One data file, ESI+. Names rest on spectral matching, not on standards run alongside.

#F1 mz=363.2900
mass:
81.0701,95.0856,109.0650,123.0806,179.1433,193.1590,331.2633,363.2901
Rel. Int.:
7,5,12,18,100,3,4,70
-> Composition C23H39O3+; not identified further. Likely class: Fatty Acyls. Retention 835 s.
Annotated peaks: 81.0701: C6H9+; 95.0856: C7H11+; 109.0650: C7H9O+; 123.0806: C8H11O+; 179.1433: C12H19O+ loss of C11H20O2; 331.2633: C22H35O2+ loss of CH4O; 363.2901: precursor

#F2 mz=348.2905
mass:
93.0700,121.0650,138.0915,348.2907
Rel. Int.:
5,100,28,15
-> [M+H]+ of C22H37NO2; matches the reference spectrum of CCCCCCCCCCCCCC(=O)NCCc1ccc(O)cc1. Chain, branch and double-bond positions are not determined. Retention 804 s.
Annotated peaks: 93.0700: C7H9+; 121.0650: C8H9O+; 138.0915: C8H12NO+; 348.2907: precursor

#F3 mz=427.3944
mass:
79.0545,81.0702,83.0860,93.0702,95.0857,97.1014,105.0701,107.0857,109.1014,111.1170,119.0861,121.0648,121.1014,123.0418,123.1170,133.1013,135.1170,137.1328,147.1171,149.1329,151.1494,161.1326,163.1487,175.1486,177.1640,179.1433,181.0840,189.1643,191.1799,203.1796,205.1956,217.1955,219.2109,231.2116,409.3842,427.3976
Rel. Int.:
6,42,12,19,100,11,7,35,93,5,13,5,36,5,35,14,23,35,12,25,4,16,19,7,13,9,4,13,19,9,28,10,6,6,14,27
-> Likely formula C30H50O ([M+H]+, ion C30H51O+). Likely class: Prenol lipids. Retention 794 s.
Chance of each structure for C30H50O [M+H]+: Friedelin, CC1C(=O)CCC2C1(C)CCC1C2(C)CCC2(C)C3CC(C)(C)CCC3(C)CCC12C: 0.34; Germanicol, CC1(C)C=C2C3CCC4C5(C)CCC(O)C(C)(C)C5CCC4(C)C3(C)CCC2(C)CC1: 0.08; CC1C(=O)CCC2C1(C)CCC1(C)C3(C)CCC4(C)CCC(C)(C)CC4C3CCC21C: 0.05; CC1CC(C)(C)CC2C1CCC1(C)C3CCC4(C)C(C)C(=O)CCC4C3(C)CCC21C: 0.03; none of these: 0.50
Annotated peaks: 79.0545: C6H7+; 81.0702: C6H9+; 83.0860: C6H11+; 93.0702: C7H9+; 95.0857: C7H11+; 97.1014: C7H13+; 105.0701: C8H9+; 107.0857: C8H11+; 109.1014: C8H13+; 111.1170: C8H15+; 119.0861: C9H11+; 121.0648: C8H9O+; 121.1014: C9H13+; 123.1170: C9H15+; 133.1013: C10H13+; 135.1170: C10H15+; 137.1328: C10H17+; 147.1171: C11H15+; 149.1329: C11H17+; 151.1494: C11H19+; 161.1326: C12H17+; 163.1487: C12H19+; 175.1486: C13H19+; 177.1640: C13H21+; 179.1433: C12H19O+; 189.1643: C14H21+; 191.1799: C14H23+; 203.1796: C15H23+; 205.1956: C15H25+; 217.1955: C16H25+; 219.2109: C16H27+; 231.2116: C17H27+ loss of C13H24O; 409.3842: C30H49+ loss of H2O; 427.3976: precursor

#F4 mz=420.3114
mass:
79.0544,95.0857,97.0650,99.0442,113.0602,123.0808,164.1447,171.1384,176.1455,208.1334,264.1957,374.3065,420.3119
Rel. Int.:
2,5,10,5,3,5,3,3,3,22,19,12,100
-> Composition C25H42NO4+; not identified further. Retention 849 s.
Annotated peaks: 79.0544: C6H7+; 95.0857: C7H11+; 97.0650: C6H9O+; 99.0442: C5H7O2+; 113.0602: C6H9O2+; 123.0808: C8H11O+; 171.1384: C10H19O2+; 208.1334: C12H18NO2+; 264.1957: C16H26NO2+ loss of C9H16O2; 374.3065: C24H40NO2+ loss of CH2O2; 420.3119: precursor

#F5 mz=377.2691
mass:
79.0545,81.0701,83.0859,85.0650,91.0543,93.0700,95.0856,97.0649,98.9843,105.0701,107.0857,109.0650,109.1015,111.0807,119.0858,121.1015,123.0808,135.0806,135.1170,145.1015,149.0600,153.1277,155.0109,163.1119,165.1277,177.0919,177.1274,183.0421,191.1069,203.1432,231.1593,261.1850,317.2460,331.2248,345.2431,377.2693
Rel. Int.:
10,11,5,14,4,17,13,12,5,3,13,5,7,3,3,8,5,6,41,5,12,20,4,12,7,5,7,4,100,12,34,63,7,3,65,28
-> Composition C23H37O4+; not identified further. Retention 789 s.
Annotated peaks: 79.0545: C6H7+; 81.0701: C6H9+; 83.0859: C6H11+; 85.0650: C5H9O+; 91.0543: C7H7+; 93.0700: C7H9+; 95.0856: C7H11+; 97.0649: C6H9O+; 107.0857: C8H11+; 109.0650: C7H9O+; 109.1015: C8H13+; 121.1015: C9H13+; 123.0808: C8H11O+; 135.0806: C9H11O+; 135.1170: C10H15+; 145.1015: C11H13+; 149.0600: C9H9O2+; 153.1277: C10H17O+; 163.1119: C11H15O+; 165.1277: C11H17O+; 177.0919: C11H13O2+; 177.1274: C12H17O+; 191.1069: C12H15O2+ loss of C11H22O2; 203.1432: C14H19O+ loss of C9H18O3; 231.1593: C12H23O4+ loss of C11H14; 261.1850: C17H25O2+ loss of C6H12O2; 345.2431: C22H33O3+ loss of CH4O; 377.2693: precursor

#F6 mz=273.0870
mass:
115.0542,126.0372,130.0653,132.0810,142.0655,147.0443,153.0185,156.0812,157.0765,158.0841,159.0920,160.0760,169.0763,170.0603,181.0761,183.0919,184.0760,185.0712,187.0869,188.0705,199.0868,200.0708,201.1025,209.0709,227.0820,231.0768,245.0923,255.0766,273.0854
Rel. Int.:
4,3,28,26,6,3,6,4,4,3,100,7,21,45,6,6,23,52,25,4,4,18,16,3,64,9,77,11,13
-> Composition C14H13N2O4+; not identified further. Likely class: Carboxylic acids and derivatives. Retention 931 s.
Annotated peaks: 130.0653: C9H8N+ loss of C5H5NO4; 132.0810: C9H10N+ loss of C5H3NO4; 142.0655: C10H8N+ loss of C4H5NO4; 153.0185: C7H5O4+ loss of C7H8N2; 156.0812: C11H10N+ loss of C3H3NO4; 159.0920: C10H11N2+ loss of C4H2O4; 160.0760: C10H10NO+ loss of C4H3NO3; 169.0763: C11H9N2+ loss of C3H4O4; 170.0603: C11H8NO+ loss of C3H5NO3; 181.0761: C12H9N2+ loss of C2H4O4; 183.0919: C12H11N2+ loss of C2H2O4; 184.0760: C12H10NO+ loss of C2H3NO3; 185.0712: C11H9N2O+ loss of C3H4O3; 187.0869: C11H11N2O+ loss of C3H2O3; 199.0868: C12H11N2O+ loss of C2H2O3; 200.0708: C12H10NO2+ loss of C2H3NO2; 201.1025: C12H13N2O+ loss of C2O3; 227.0820: C13H11N2O2+ loss of CH2O2; 231.0768: C12H11N2O3+ loss of C2H2O; 245.0923: C13H13N2O3+ loss of CO; 255.0766: C14H11N2O3+ loss of H2O; 273.0854: precursor

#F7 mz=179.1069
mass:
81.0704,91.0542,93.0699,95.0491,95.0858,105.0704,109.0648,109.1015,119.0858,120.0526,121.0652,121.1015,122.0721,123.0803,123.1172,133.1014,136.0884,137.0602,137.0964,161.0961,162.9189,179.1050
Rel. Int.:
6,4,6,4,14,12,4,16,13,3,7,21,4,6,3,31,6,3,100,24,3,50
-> [M+H]+ of C11H14O2; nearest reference C=CCc1cc(OC)c(O)cc1C, or a close isomer. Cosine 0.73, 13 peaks. Retention 859 s.
Annotated peaks: 81.0704: C6H9+ loss of C5H6O2; 91.0542: C7H7+ loss of C4H8O2; 93.0699: C7H9+ loss of C4H6O2; 95.0491: C6H7O+ loss of C5H8O; 105.0704: C8H9+ loss of C3H6O2; 109.1015: C8H13+ loss of C3H2O2; 119.0858: C9H11+ loss of C2H4O2; 121.0652: C8H9O+ loss of C3H6O; 121.1015: C9H13+ loss of C2H2O2; 123.0803: C8H11O+ loss of C3H4O; 133.1014: C10H13+ loss of CH2O2; 137.0964: C9H13O+ loss of C2H2O; 161.0961: C11H13O+ loss of H2O; 179.1050: precursor

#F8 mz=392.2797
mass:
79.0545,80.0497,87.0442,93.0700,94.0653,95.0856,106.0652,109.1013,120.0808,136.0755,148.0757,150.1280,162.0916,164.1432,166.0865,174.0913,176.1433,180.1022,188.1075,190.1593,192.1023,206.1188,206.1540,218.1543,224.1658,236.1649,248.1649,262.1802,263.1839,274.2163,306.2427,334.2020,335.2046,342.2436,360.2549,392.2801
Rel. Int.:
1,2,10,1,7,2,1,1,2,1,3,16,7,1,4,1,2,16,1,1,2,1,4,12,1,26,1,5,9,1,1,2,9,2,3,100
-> Best ion formula, uncertain: C23H38NO4+. Retention 789 s.
Annotated peaks: 79.0545: C6H7+; 80.0497: C5H6N+; 87.0442: C4H7O2+; 93.0700: C7H9+; 94.0653: C6H8N+; 95.0856: C7H11+; 106.0652: C7H8N+; 109.1013: C8H13+; 120.0808: C8H10N+; 136.0755: C8H10NO+; 148.0757: C9H10NO+; 150.1280: C10H16N+; 162.0916: C10H12NO+; 164.1432: C11H18N+; 166.0865: C9H12NO2+; 176.1433: C12H18N+; 180.1022: C10H14NO2+; 188.1075: C12H14NO+; 190.1593: C13H20N+; 192.1023: C11H14NO2+; 206.1188: C12H16NO2+ loss of C11H22O2; 206.1540: C13H20NO+ loss of C10H18O3; 218.1543: C14H20NO+ loss of C9H18O3; 224.1658: C13H22NO2+ loss of C10H16O2; 236.1649: C14H22NO2+ loss of C9H16O2; 262.1802: C16H24NO2+ loss of C7H14O2; 306.2427: C19H32NO2+ loss of C4H6O2; 334.2020: C19H28NO4+ loss of C4H10; 342.2436: C22H32NO2+ loss of CH6O2; 360.2549: C22H34NO3+ loss of CH4O; 392.2801: precursor

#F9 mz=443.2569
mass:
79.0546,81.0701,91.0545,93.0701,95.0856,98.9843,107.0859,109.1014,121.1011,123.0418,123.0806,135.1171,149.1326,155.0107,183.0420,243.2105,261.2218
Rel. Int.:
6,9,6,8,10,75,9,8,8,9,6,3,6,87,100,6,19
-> Composition C23H40O6P+; not identified further. Another ion of the same compound would help confirm this. Retention 836 s.
Annotated peaks: 79.0546: C6H7+; 81.0701: C6H9+; 91.0545: C7H7+; 93.0701: C7H9+; 95.0856: C7H11+; 98.9843: H4O4P+; 107.0859: C8H11+; 109.1014: C8H13+; 121.1011: C9H13+; 123.0806: C8H11O+; 149.1326: C11H17+; 155.0107: C3H8O5P+; 183.0420: C5H12O5P+; 243.2105: C18H27+; 261.2218: C18H29O+ loss of C5H11O5P

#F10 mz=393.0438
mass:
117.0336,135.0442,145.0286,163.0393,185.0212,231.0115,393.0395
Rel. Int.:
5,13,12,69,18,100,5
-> Likely formula C15H14O11 ([M+Na]+, ion C15H14NaO11+). Retention 934 s.
Chance of each structure for C15H14O11 [M+Na]+: 2-O-Caffeoylhydroxycitric acid, O=C(O)CC(O)(C(=O)O)C(OC(=O)C=Cc1ccc(O)c(O)c1)C(=O)O: 0.30; none of these: 0.70
Annotated peaks: 117.0336: C8H5O+; 135.0442: C8H7O2+; 145.0286: C9H5O2+; 163.0393: C9H7O3+; 185.0212: C9H6NaO3+; 231.0115: C6H8NaO8+ loss of C9H6O3; 393.0395: precursor

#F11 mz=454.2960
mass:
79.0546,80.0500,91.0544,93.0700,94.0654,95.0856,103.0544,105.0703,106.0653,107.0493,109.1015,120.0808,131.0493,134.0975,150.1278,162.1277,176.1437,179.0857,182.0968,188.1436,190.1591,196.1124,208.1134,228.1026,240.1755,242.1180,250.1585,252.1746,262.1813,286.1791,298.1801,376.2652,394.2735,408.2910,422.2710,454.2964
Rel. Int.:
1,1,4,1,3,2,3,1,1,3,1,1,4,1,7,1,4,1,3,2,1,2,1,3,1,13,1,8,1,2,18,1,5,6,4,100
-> Likely formula C28H39NO4 ([M+H]+, ion C28H40NO4+). Retention 841 s.
Annotated peaks: 79.0546: C6H7+; 91.0544: C7H7+; 93.0700: C7H9+; 94.0654: C6H8N+; 95.0856: C7H11+; 103.0544: C8H7+; 105.0703: C8H9+; 106.0653: C7H8N+; 107.0493: C7H7O+; 109.1015: C8H13+; 131.0493: C9H7O+; 134.0975: C9H12N+; 150.1278: C10H16N+; 162.1277: C11H16N+; 176.1437: C12H18N+; 182.0968: C13H12N+; 188.1436: C13H18N+; 196.1124: C14H14N+; 208.1134: C15H14N+; 228.1026: C14H14NO2+; 240.1755: C17H22N+; 242.1180: C15H16NO2+; 250.1585: C18H20N+; 252.1746: C18H22N+; 262.1813: C16H24NO2+ loss of C12H16O2; 298.1801: C19H24NO2+ loss of C9H16O2; 376.2652: C26H34NO+ loss of C2H6O3; 394.2735: C26H36NO2+ loss of C2H4O2; 408.2910: C27H38NO2+ loss of CH2O2; 422.2710: C27H36NO3+ loss of CH4O; 454.2964: precursor

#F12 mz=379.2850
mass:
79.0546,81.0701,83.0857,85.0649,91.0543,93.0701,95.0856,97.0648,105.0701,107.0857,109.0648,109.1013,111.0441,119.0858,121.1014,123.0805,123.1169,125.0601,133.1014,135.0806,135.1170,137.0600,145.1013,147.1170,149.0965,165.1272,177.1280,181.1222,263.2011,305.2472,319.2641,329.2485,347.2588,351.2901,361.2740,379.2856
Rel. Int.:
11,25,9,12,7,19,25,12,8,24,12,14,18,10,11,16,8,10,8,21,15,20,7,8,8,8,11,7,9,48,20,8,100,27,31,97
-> Composition C23H39O4+; not identified further. Retention 810 s.
Annotated peaks: 79.0546: C6H7+; 81.0701: C6H9+; 83.0857: C6H11+; 85.0649: C5H9O+; 91.0543: C7H7+; 93.0701: C7H9+; 95.0856: C7H11+; 97.0648: C6H9O+; 105.0701: C8H9+; 107.0857: C8H11+; 109.0648: C7H9O+; 109.1013: C8H13+; 111.0441: C6H7O2+; 119.0858: C9H11+; 121.1014: C9H13+; 123.0805: C8H11O+; 123.1169: C9H15+; 125.0601: C7H9O2+; 133.1014: C10H13+; 135.0806: C9H11O+; 135.1170: C10H15+; 137.0600: C8H9O2+; 145.1013: C11H13+; 147.1170: C11H15+; 149.0965: C10H13O+; 165.1272: C11H17O+; 177.1280: C12H17O+; 181.1222: C11H17O2+ loss of C12H22O2; 263.2011: C17H27O2+ loss of C6H12O2; 305.2472: C20H33O2+ loss of C3H6O2; 319.2641: C21H35O2+ loss of C2H4O2; 329.2485: C22H33O2+ loss of CH6O2; 347.2588: C22H35O3+ loss of CH4O; 351.2901: C22H39O3+ loss of CO; 361.2740: C23H37O3+ loss of H2O; 379.2856: precursor

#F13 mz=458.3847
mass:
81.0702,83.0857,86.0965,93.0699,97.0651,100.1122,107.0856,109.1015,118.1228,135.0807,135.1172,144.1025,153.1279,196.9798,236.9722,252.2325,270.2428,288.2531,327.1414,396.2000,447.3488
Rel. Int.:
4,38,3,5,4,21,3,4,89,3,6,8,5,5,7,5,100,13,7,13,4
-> Likely formula C26H51NO5 ([M+H]+, ion C26H52NO5+). Likely class: Fatty Acyls. Retention 804 s.
Annotated peaks: 83.0857: C6H11+; 93.0699: C7H9+; 100.1122: C6H14N+; 118.1228: C6H16NO+; 135.1172: C10H15+; 144.1025: C7H14NO2+; 153.1279: C10H17O+; 252.2325: C16H30NO+; 270.2428: C16H32NO2+ loss of C10H20O3; 288.2531: C16H34NO3+ loss of C10H18O2

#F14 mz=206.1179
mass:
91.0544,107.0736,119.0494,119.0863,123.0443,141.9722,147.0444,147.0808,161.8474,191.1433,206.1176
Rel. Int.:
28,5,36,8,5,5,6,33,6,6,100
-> Composition C12H16NO2+; not identified further. Retention 919 s.
Annotated peaks: 91.0544: C7H7+ loss of C5H9NO2; 107.0736: C7H9N+•; 119.0494: C8H7O+ loss of C4H9NO; 119.0863: C9H11+ loss of C3H5NO2; 123.0443: C7H7O2+ loss of C5H9N; 147.0444: C9H7O2+ loss of C3H9N; 147.0808: C10H11O+ loss of C2H5NO; 206.1176: precursor

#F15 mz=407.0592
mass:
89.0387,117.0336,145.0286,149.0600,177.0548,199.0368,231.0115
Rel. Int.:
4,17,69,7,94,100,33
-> Likely formula C16H16O11 ([M+Na]+, ion C16H16NaO11+). Retention 933 s.
Chance of each structure for C16H16O11 [M+Na]+: 2-Feruloylhydroxycitric acid, COc1cc(C=CC(=O)OC(C(=O)O)C(O)(CC(=O)O)C(=O)O)ccc1O: 0.45; none of these: 0.55
Annotated peaks: 89.0387: C7H5+; 117.0336: C8H5O+; 145.0286: C9H5O2+; 149.0600: C9H9O2+; 177.0548: C10H9O3+; 199.0368: C10H8NaO3+; 231.0115: C6H8NaO8+ loss of C10H8O3

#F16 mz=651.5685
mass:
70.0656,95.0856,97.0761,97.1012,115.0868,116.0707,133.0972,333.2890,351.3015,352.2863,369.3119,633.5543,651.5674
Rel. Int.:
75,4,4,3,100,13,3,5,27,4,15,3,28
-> Likely formula C39H74N2O5 ([M+H]+, ion C39H75N2O5+). Likely class: Carboxylic acids and derivatives. Retention 835 s.
Chance of each structure for C39H74N2O5 [M+H]+: CCCCCCCCC=CCCCCCCCC(=O)OC(CCCCCCCCCCCCC)CC(=O)NC(CCCN)C(=O)O (in silico): 0.12; CCCCCCCCC=CCCCCCCCC(=O)OC(CCCCCCCC)CCCCCCC(=O)NC(CCCN)C(=O)O: 0.08; CCCCCCC=CCCCCCCCC(=O)OC(CCCCCCCCC)CCCCCCCC(=O)NC(CCCN)C(=O)O: 0.05; none of these: 0.75
Annotated peaks: 70.0656: C4H8N+; 95.0856: C7H11+; 97.0761: C5H9N2+; 115.0868: C5H11N2O+; 116.0707: C5H10NO2+; 333.2890: C21H37N2O+; 351.3015: C21H39N2O2+; 352.2863: C21H38NO3+; 369.3119: C21H41N2O3+; 651.5674: precursor

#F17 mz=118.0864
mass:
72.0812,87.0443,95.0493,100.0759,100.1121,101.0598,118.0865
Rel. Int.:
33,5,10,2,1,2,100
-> Composition C5H12NO2+; not identified further. Likely class: Carboxylic acids and derivatives. Retention 853 s.
Annotated peaks: 72.0812: C4H10N+ loss of CH2O2; 87.0443: C4H7O2+ loss of CH5N; 100.0759: C5H10NO+ loss of H2O; 101.0598: C5H9O2+ loss of NH3; 118.0865: precursor

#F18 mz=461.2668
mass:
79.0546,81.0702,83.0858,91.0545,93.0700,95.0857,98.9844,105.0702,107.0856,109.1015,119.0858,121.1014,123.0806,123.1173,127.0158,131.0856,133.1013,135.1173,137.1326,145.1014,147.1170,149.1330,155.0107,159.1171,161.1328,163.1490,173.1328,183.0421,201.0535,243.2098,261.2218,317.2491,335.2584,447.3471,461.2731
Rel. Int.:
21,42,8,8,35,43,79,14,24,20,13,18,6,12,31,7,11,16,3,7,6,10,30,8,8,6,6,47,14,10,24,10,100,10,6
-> Likely formula C23H41O7P ([M+H]+, ion C23H42O7P+). Likely class: Glycerophospholipids. Retention 791 s.
Chance of each structure for C23H41O7P [M+H]+: CCC=CCC=CCC=CCCCCCCCC(=O)OCC(O)COP(=O)(O)OCC: 0.43; CCC=CCC=CCC=CCCCCCCCC(=O)OC(CO)COP(=O)(O)OCC (in silico): 0.04; none of these: 0.53
Annotated peaks: 79.0546: C6H7+; 81.0702: C6H9+; 83.0858: C6H11+; 91.0545: C7H7+; 93.0700: C7H9+; 95.0857: C7H11+; 98.9844: H4O4P+; 105.0702: C8H9+; 107.0856: C8H11+; 109.1015: C8H13+; 119.0858: C9H11+; 121.1014: C9H13+; 123.0806: C8H11O+; 123.1173: C9H15+; 127.0158: C2H8O4P+; 131.0856: C10H11+; 133.1013: C10H13+; 135.1173: C10H15+; 145.1014: C11H13+; 147.1170: C11H15+; 149.1330: C11H17+; 155.0107: C3H8O5P+; 159.1171: C12H15+; 161.1328: C12H17+; 163.1490: C12H19+; 173.1328: C13H17+; 183.0421: C5H12O5P+; 201.0535: C5H14O6P+; 261.2218: C18H29O+; 317.2491: C21H33O2+ loss of C2H9O5P; 335.2584: C21H35O3+ loss of C2H7O4P

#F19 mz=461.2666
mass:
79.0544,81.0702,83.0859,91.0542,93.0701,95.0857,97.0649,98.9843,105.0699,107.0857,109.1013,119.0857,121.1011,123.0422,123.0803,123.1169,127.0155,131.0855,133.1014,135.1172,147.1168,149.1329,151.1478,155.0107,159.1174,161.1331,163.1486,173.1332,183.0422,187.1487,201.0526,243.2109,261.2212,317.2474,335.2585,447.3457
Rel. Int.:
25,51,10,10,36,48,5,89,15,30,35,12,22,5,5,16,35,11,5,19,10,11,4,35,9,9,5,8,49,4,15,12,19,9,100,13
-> Likely formula C23H41O7P ([M+H]+, ion C23H42O7P+). Likely class: Glycerophospholipids. Retention 818 s.
Chance of each structure for C23H41O7P [M+H]+: CCC=CCC=CCC=CCCCCCCCC(=O)OCC(O)COP(=O)(O)OCC: 0.43; CCC=CCC=CCC=CCCCCCCCC(=O)OC(CO)COP(=O)(O)OCC (in silico): 0.04; none of these: 0.53
Annotated peaks: 79.0544: C6H7+; 81.0702: C6H9+; 83.0859: C6H11+; 91.0542: C7H7+; 93.0701: C7H9+; 95.0857: C7H11+; 97.0649: C6H9O+; 98.9843: H4O4P+; 105.0699: C8H9+; 107.0857: C8H11+; 109.1013: C8H13+; 119.0857: C9H11+; 121.1011: C9H13+; 123.0803: C8H11O+; 123.1169: C9H15+; 127.0155: C2H8O4P+; 131.0855: C10H11+; 133.1014: C10H13+; 135.1172: C10H15+; 147.1168: C11H15+; 149.1329: C11H17+; 155.0107: C3H8O5P+; 159.1174: C12H15+; 161.1331: C12H17+; 163.1486: C12H19+; 173.1332: C13H17+; 183.0422: C5H12O5P+; 187.1487: C14H19+; 201.0526: C5H14O6P+; 243.2109: C18H27+; 261.2212: C18H29O+; 317.2474: C21H33O2+ loss of C2H9O5P; 335.2585: C21H35O3+ loss of C2H7O4P

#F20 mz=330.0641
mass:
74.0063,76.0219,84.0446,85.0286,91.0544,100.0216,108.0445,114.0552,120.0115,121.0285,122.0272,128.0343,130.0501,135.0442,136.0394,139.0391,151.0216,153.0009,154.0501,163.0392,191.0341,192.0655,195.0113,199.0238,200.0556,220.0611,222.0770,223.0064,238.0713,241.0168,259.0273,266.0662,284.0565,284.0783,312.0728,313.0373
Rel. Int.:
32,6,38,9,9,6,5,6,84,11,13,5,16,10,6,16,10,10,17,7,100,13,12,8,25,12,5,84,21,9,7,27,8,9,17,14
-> Best ion formula, uncertain: C13H16NO7S+. Retention 933 s.
Annotated peaks: 74.0063: C2H4NS+; 76.0219: C2H6NS+; 84.0446: C4H6NO+; 85.0286: C4H5O2+; 91.0544: C7H7+; 100.0216: C4H6NS+; 108.0445: C6H6NO+; 114.0552: C5H8NO2+; 120.0115: C3H6NO2S+; 121.0285: C7H5O2+; 122.0272: C3H8NO2S+; 128.0343: C5H6NO3+; 130.0501: C5H8NO3+; 135.0442: C8H7O2+ loss of C5H9NO5S; 136.0394: C7H6NO2+ loss of C6H10O5S; 139.0391: C7H7O3+ loss of C6H9NO4S; 151.0216: C8H7OS+ loss of C5H9NO6; 153.0009: C7H5O2S+ loss of C6H11NO5; 154.0501: C7H8NO3+ loss of C6H8O4S; 163.0392: C9H7O3+ loss of C4H9NO4S; 191.0341: C10H7O4+ loss of C3H9NO3S; 192.0655: C10H10NO3+ loss of C3H6O4S; 195.0113: C9H7O3S+ loss of C4H9NO4; 199.0238: C8H7O6+ loss of C5H9NOS; 200.0556: C8H10NO5+ loss of C5H6O2S; 220.0611: C11H10NO4+ loss of C2H6O3S; 222.0770: C11H12NO4+ loss of C2H4O3S; 223.0064: C10H7O4S+ loss of C3H9NO3; 238.0713: C11H12NO5+ loss of C2H4O2S; 241.0168: C10H9O5S+ loss of C3H7NO2; 259.0273: C10H11O6S+ loss of C3H5NO; 266.0662: C12H12NO6+ loss of CH4OS; 284.0783: C12H14NO7+ loss of CH2S; 313.0373: C13H13O7S+ loss of NH3

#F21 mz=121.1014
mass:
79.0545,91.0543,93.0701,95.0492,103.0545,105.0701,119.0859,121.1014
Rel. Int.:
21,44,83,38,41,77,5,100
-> Composition C9H13+; not identified further. May be an in-source fragment. Retention 865 s.
Annotated peaks: 79.0545: C6H7+ loss of C3H6; 91.0543: C7H7+ loss of C2H6; 93.0701: C7H9+ loss of C2H4; 105.0701: C8H9+ loss of CH4; 121.1014: precursor

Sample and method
Organism or sample type: Solanum lycopersicum
Mass spectrometer: Q Exactive
Study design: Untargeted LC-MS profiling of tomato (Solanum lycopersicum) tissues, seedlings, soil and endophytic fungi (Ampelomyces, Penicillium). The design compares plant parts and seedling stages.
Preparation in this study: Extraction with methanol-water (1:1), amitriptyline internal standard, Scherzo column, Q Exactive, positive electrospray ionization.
This injection: material: Endocarp; extract: methanol-water (1:1); method: Scherzo column, positive ESI, Q Exactive
Study: Tomato Endophyte Positive Mode
Keywords: Tomato, Endophyte
